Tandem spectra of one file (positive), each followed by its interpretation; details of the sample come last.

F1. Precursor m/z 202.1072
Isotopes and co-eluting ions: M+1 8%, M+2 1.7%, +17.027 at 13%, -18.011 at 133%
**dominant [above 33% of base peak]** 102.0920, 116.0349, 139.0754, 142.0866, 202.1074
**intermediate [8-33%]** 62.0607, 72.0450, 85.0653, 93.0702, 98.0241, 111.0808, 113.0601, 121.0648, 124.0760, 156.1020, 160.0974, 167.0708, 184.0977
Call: Composition C9H16NO4+; not identified further. Retention 3.7 min. Collision energy 35.
Annotated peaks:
  m/z 62.0607 C2H8NO+
  m/z 72.0450 C3H6NO+
  m/z 85.0653 C5H9O+
  m/z 93.0702 C7H9+
  m/z 98.0241 C4H4NO2+
  m/z 102.0920 C5H12NO+
  m/z 111.0808 C7H11O+ loss of C2H5NO3
  m/z 113.0601 C6H9O2+ loss of C3H7NO2
  m/z 116.0349 C4H6NO3+ loss of C5H10O
  m/z 121.0648 C8H9O+ loss of CH7NO3
  m/z 124.0760 C7H10NO+ loss of C2H6O3
  m/z 139.0754 C8H11O2+ loss of CH5NO2
  m/z 142.0866 C7H12NO2+ loss of C2H4O2
  m/z 156.1020 C8H14NO2+ loss of CH2O2
  m/z 160.0974 C7H14NO3+ loss of C2H2O
  m/z 167.0708 C9H11O3+ loss of H2O + NH3
  m/z 184.0977 C9H14NO3+ loss of H2O
  m/z 202.1074 C9H16NO4+ (precursor)

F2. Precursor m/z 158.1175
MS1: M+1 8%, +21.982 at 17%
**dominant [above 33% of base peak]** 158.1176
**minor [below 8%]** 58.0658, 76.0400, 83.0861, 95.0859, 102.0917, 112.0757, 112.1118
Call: Likely formula C8H15NO2 ([M+H]+, ion C8H16NO2+). Likely class: Carboxylic acids and derivatives. Retention 3.7 min. Collision energy 35.
Structure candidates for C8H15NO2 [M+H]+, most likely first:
  N-cyclohexylglycine, O=C(O)CNC1CCCCC1 (0.36)
  not listed (0.64)
Annotated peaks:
  m/z 58.0658 C3H8N+
  m/z 76.0400 C2H6NO2+ loss of C6H10
  m/z 83.0861 C6H11+ loss of C2H5NO2
  m/z 95.0859 C7H11+ loss of CH5NO2
  m/z 102.0917 C5H12NO+ loss of C3H4O
  m/z 112.0757 C6H10NO+ loss of C2H6O
  m/z 112.1118 C7H14N+ loss of CH2O2
  m/z 158.1176 C8H16NO2+ (precursor)

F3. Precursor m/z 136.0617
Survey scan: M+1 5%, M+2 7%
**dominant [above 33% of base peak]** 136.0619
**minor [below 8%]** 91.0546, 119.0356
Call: Composition C5H6N5+; not identified further. Retention 3.8 min. Collision energy 35.
Annotated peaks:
  m/z 119.0356 C5H3N4+ loss of NH3
  m/z 136.0619 C5H6N5+ (precursor)

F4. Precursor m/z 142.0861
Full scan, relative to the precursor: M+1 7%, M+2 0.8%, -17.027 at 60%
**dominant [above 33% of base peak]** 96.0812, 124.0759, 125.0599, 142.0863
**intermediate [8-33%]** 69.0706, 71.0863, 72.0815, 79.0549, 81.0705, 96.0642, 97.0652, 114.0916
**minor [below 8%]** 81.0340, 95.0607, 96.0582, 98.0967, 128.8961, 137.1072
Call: Composition C7H12NO2+; not identified further. Retention 4.0 min. Collision energy 35.
Annotated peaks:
  m/z 69.0706 C5H9+ loss of C2H3NO2
  m/z 71.0863 C5H11+ loss of C2HNO2
  m/z 72.0815 C4H10N+ loss of C3H2O2
  m/z 79.0549 C6H7+ loss of CH5NO2
  m/z 81.0340 C5H5O+ loss of C2H7NO
  m/z 81.0705 C6H9+ loss of CH3NO2
  m/z 96.0812 C6H10N+ loss of CH2O2
  m/z 97.0652 C6H9O+ loss of CH3NO
  m/z 98.0967 C6H12N+ loss of CO2
  m/z 114.0916 C6H12NO+ loss of CO
  m/z 124.0759 C7H10NO+ loss of H2O
  m/z 125.0599 C7H9O2+ loss of NH3
  m/z 142.0863 C7H12NO2+ (precursor)

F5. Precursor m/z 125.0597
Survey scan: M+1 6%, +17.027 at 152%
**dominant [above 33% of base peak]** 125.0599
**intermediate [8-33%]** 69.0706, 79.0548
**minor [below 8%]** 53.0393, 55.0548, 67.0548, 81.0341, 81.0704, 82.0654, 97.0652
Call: Composition C7H9O2+; not identified further. Retention 4.1 min. Collision energy 35.
Annotated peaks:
  m/z 67.0548 C5H7+ loss of C2H2O2
  m/z 69.0706 C5H9+ loss of C2O2
  m/z 79.0548 C6H7+ loss of CH2O2
  m/z 81.0341 C5H5O+ loss of C2H4O
  m/z 81.0704 C6H9+ loss of CO2
  m/z 97.0652 C6H9O+ loss of CO
  m/z 125.0599 C7H9O2+ (precursor)

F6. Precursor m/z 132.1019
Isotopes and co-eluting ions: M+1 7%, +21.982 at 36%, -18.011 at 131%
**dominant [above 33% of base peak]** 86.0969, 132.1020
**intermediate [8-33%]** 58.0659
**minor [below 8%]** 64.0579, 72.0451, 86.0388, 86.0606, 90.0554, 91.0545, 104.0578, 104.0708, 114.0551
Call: Composition C6H14NO2+; not identified further. Retention 4.2 min. Collision energy 35.
Annotated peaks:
  m/z 58.0659 C3H8N+ loss of C3H6O2
  m/z 72.0451 C3H6NO+ loss of C3H8O
  m/z 86.0969 C5H12N+ loss of CH2O2
  m/z 90.0554 C3H8NO2+ loss of C3H6
  m/z 132.1020 C6H14NO2+ (precursor)

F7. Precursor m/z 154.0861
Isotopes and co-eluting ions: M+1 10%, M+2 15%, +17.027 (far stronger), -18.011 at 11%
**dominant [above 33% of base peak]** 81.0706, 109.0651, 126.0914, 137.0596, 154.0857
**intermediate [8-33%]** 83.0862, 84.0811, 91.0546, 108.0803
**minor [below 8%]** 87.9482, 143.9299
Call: Composition C8H12NO2+; not identified further. Retention 4.3 min. Collision energy 35.
Annotated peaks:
  m/z 81.0706 C6H9+ loss of C2H3NO2
  m/z 83.0862 C6H11+ loss of C2HNO2
  m/z 84.0811 C5H10N+ loss of C3H2O2
  m/z 91.0546 C7H7+ loss of CH5NO2
  m/z 108.0803 C7H10N+ loss of CH2O2
  m/z 109.0651 C7H9O+ loss of CH3NO
  m/z 126.0914 C7H12NO+ loss of CO
  m/z 137.0596 C8H9O2+ loss of NH3
  m/z 154.0857 C8H12NO2+ (precursor)

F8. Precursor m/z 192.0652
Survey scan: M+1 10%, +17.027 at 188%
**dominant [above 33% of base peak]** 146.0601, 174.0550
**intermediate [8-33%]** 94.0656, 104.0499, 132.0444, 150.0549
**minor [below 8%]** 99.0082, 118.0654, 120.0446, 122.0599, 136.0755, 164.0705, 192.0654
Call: Composition C10H10NO3+; not identified further. Retention 4.5 min. Collision energy 35.
Annotated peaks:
  m/z 94.0656 C6H8N+ loss of C4H2O3
  m/z 99.0082 C4H3O3+ loss of C6H7N
  m/z 104.0499 C7H6N+ loss of C3H4O3
  m/z 132.0444 C8H6NO+ loss of C2H4O2
  m/z 146.0601 C9H8NO+ loss of CH2O2
  m/z 150.0549 C8H8NO2+ loss of C2H2O
  m/z 174.0550 C10H8NO2+ loss of H2O
  m/z 192.0654 C10H10NO3+ (precursor)

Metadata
Organism: Mus musculus
Instrument: Thermo Q Exactive Orbitrap
Sample: method: HILIC, polarity switching, 13C-glucose tracing; genotype: wild type; material: placenta; chromatography: HILIC; SeQuant ZIC-HILIC (150 x 2.1mm,5um)
Data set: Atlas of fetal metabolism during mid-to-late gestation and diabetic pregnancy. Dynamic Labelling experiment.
